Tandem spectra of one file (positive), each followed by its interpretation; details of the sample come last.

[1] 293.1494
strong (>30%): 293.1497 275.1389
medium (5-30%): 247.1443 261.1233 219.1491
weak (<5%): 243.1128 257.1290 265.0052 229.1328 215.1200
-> Composition C15H21N2O4+; not identified further. Estimated probability 0.97. Observed at 2.4 min.
Peaks:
- 293.1497 C15H21N2O4+ (precursor)
- 275.1389 C15H19N2O3+ (loss of H2O)
- 261.1233 C14H17N2O3+ (loss of CH4O)
- 247.1443 C14H19N2O2+ (loss of CH2O2)
- 243.1128 C14H15N2O2+ (loss of CH6O2)
- 219.1491 C13H19N2O+ (loss of C2H2O3)

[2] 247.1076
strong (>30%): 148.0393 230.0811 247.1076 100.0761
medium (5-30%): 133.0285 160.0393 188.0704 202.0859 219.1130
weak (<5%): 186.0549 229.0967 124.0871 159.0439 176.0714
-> Composition C13H15N2O3+; not identified further. Estimated probability 0.99. Observed at 2.2 min.
Peaks:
- 247.1076 C13H15N2O3+ (precursor)
- 230.0811 C13H12NO3+ (loss of NH3)
- 229.0967 C13H13N2O2+ (loss of H2O)
- 219.1130 C12H15N2O2+ (loss of CO)
- 202.0859 C12H12NO2+ (loss of CH3NO)
- 188.0704 C11H10NO2+ (loss of C2H5NO)
- 186.0549 C11H8NO2+ (loss of C2H7NO)
- 160.0393 C9H6NO2+ (loss of C4H9NO)
- 148.0393 C8H6NO2+ (loss of C5H9NO)
- 133.0285 C8H5O2+
- 100.0761 C5H10NO+

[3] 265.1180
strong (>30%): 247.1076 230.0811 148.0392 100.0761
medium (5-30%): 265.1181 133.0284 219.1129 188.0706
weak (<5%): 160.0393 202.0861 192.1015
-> Composition C13H17N2O4+; not identified further. Estimated probability 1.00. Observed at 2.2 min.
Peaks:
- 265.1181 C13H17N2O4+ (precursor)
- 247.1076 C13H15N2O3+ (loss of H2O)
- 230.0811 C13H12NO3+ (loss of H2O + NH3)
- 219.1129 C12H15N2O2+ (loss of CH2O2)
- 202.0861 C12H12NO2+ (loss of CH5NO2)
- 188.0706 C11H10NO2+ (loss of C2H7NO2)
- 160.0393 C9H6NO2+
- 148.0392 C8H6NO2+
- 133.0284 C8H5O2+
- 100.0761 C5H10NO+

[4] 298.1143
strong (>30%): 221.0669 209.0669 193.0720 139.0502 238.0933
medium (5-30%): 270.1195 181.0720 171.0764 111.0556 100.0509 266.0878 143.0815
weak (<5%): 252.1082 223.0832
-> Composition C11H16N5O5+; not identified further. Estimated probability 1.00. Observed at 2.3 min.
Peaks:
- 270.1195 C10H16N5O4+ (loss of CO)
- 238.0933 C9H12N5O3+ (loss of C2H4O2)
- 221.0669 C9H9N4O3+ (loss of C2H7NO2)
- 209.0669 C8H9N4O3+ (loss of C3H7NO2)
- 193.0720 C8H9N4O2+
- 181.0720 C7H9N4O2+
- 171.0764 C7H11N2O3+
- 143.0815 C6H11N2O2+
- 139.0502 C6H7N2O2+
- 111.0556 C5H7N2O+
- 100.0509 C3H6N3O+

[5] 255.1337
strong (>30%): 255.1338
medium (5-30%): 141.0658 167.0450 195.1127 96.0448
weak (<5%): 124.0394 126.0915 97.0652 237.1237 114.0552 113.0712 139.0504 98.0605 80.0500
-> C12H19N2O4+; most likely C12H18N2O4 as [M+H]+. No structure assigned. Estimated probability 0.84. Observed at 2.1 min.
Peaks:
- 255.1338 C12H19N2O4+ (precursor)
- 237.1237 C12H17N2O3+ (loss of H2O)
- 195.1127 C10H15N2O2+ (loss of C2H4O2)
- 167.0450 C7H7N2O3+ (loss of C5H12O)
- 141.0658 C6H9N2O2+
- 126.0915 C7H12NO+
- 124.0394 C6H6NO2+
- 114.0552 C5H8NO2+
- 113.0712 C5H9N2O+
- 97.0652 C6H9O+
- 96.0448 C5H6NO+

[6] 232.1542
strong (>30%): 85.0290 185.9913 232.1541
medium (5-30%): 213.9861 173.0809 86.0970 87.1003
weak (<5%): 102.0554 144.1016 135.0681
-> Lipid: CAR 4:0 (C11H21NO4, [M+H]+). Observed at 2.1 min.
Peaks:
- 232.1541 C11H22NO4+ (precursor)
- 173.0809 C8H13O4+ (loss of C3H9N)
- 86.0970 C5H12N+
- 85.0290 C4H5O2+

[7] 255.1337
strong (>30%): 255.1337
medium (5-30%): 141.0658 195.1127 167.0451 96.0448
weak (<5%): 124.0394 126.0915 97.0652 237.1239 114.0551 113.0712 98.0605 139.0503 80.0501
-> C12H19N2O4+; most likely C12H18N2O4 as [M+H]+. No structure assigned. Estimated probability 0.84. Observed at 2.0 min.
Peaks:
- 255.1337 C12H19N2O4+ (precursor)
- 237.1239 C12H17N2O3+ (loss of H2O)
- 195.1127 C10H15N2O2+ (loss of C2H4O2)
- 167.0451 C7H7N2O3+ (loss of C5H12O)
- 141.0658 C6H9N2O2+
- 126.0915 C7H12NO+
- 124.0394 C6H6NO2+
- 114.0551 C5H8NO2+
- 97.0652 C6H9O+
- 96.0448 C5H6NO+

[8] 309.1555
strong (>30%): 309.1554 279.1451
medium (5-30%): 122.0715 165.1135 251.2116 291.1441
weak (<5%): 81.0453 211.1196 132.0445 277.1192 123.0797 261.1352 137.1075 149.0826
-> Tentative composition C14H21N4O4+. Estimated probability 0.85. Observed at 2.1 min.
Peaks:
- 309.1554 C14H21N4O4+ (precursor)
- 279.1451 C13H19N4O3+ (loss of CH2O)
- 261.1352 C13H17N4O2+ (loss of CH4O2)
- 211.1196 C9H15N4O2+ (loss of C5H6O2)
- 132.0445 C8H6NO+
- 122.0715 C6H8N3+
- 81.0453 C4H5N2+

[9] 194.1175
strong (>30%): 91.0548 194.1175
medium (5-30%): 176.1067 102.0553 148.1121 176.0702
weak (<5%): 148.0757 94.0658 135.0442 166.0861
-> Composition C11H16NO2+; not identified further. Estimated probability 0.99. Observed at 2.1 min.
Peaks:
- 194.1175 C11H16NO2+ (precursor)
- 176.1067 C11H14NO+ (loss of H2O)
- 148.1121 C10H14N+ (loss of CH2O2)
- 148.0757 C9H10NO+ (loss of C2H6O)
- 102.0553 C4H8NO2+ (loss of C7H8)
- 91.0548 C7H7+

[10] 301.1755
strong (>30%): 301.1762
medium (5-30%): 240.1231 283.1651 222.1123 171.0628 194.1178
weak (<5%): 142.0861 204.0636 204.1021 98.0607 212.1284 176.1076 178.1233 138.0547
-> Composition C14H25N2O5+; not identified further. Estimated probability 0.94. Observed at 2.1 min.
Peaks:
- 301.1762 C14H25N2O5+ (precursor)
- 283.1651 C14H23N2O4+ (loss of H2O)
- 240.1231 C12H18NO4+ (loss of C2H7NO)
- 222.1123 C12H16NO3+ (loss of C2H9NO2)
- 212.1284 C11H18NO3+ (loss of C3H7NO2)
- 204.1021 C12H14NO2+ (loss of C2H11NO3)
- 194.1178 C11H16NO2+
- 178.1233 C11H16NO+
- 176.1076 C11H14NO+
- 142.0861 C7H12NO2+
- 138.0547 C7H8NO2+
- 98.0607 C5H8NO+

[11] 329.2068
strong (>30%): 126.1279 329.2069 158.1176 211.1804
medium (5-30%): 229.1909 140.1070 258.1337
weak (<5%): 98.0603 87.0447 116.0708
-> Tentative composition C16H29N2O5+. Estimated probability 0.68. Observed at 2.2 min.
Peaks:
- 329.2069 C16H29N2O5+ (precursor)
- 258.1337 C12H20NO5+ (loss of C4H9N)
- 229.1909 C12H25N2O2+
- 211.1804 C12H23N2O+
- 158.1176 C8H16NO2+
- 140.1070 C8H14NO+
- 126.1279 C8H16N+
- 98.0603 C5H8NO+

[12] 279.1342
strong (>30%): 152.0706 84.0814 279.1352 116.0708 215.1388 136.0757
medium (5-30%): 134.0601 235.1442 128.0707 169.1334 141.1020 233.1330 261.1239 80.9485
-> C14H19N2O4+; most likely C14H18N2O4 as [M+H]+. No structure assigned. Estimated probability 0.72. Observed at 2.0 min.
Peaks:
- 279.1352 C14H19N2O4+ (precursor)
- 261.1239 C14H17N2O3+ (loss of H2O)
- 235.1442 C13H19N2O2+ (loss of CO2)
- 152.0706 C8H10NO2+
- 141.1020 C7H13N2O+
- 136.0757 C8H10NO+
- 134.0601 C8H8NO+
- 128.0707 C6H10NO2+
- 116.0708 C5H10NO2+
- 84.0814 C5H10N+

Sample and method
Source given for the study: environmental samples
MS platform: Q Exactive
Preparation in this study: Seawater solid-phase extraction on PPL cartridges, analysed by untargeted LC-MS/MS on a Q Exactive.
Material: coastal sea water DOM
Extract: PPL solid-phase extraction
Data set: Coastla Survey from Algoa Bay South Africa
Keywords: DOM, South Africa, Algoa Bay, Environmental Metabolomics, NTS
